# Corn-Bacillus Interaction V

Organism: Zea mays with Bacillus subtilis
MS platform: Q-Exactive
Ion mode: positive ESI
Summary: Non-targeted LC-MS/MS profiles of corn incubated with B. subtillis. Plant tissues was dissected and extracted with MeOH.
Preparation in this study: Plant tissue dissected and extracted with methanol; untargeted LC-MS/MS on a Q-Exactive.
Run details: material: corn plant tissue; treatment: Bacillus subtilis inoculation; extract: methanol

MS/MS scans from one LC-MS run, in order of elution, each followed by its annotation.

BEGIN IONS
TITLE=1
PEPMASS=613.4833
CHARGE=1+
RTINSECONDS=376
81.070 66 C6H9+
93.070 38 C7H9+
95.086 60 C7H11+
107.085 33 C8H11+
109.101 48 C8H13+
121.101 39
133.101 33 C10H13+
135.117 32 C10H15+
335.258 30 C21H35O3+
613.483 100 C39H65O5+ (precursor)
END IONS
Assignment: Likely formula C39H64O5 ([M+H]+, ion C39H65O5+). Class: Glycerolipids. Estimated probability 0.95.

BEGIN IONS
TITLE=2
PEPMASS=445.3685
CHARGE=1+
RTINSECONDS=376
81.070 44 C6H9+
83.086 47 C6H11+
85.102 23 C6H13+
95.086 41 C7H11+
97.101 37 C7H13+
109.101 38 C8H13+
111.118 28
139.075 100 C8H11O2+
165.093 36
307.304 27
END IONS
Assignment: Ion formula C29H49O3+; adduct and structure open. Estimated probability 0.98.
Chance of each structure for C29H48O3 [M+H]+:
  0.08 Cc1c(C)c2c(c(C=O)c1O)CCC(C)(CCCC(C)CCCC(C)CCCC(C)C)O2
  0.04 CC(=CCC1=C(C)C(=O)C2(C)OC2(C)C1=O)CCCC(C)CCCC(C)CCCC(C)C
  0.88 other

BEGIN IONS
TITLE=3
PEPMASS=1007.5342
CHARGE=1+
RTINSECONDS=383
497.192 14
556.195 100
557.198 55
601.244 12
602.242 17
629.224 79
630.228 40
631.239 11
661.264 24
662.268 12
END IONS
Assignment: No confident match or formula.
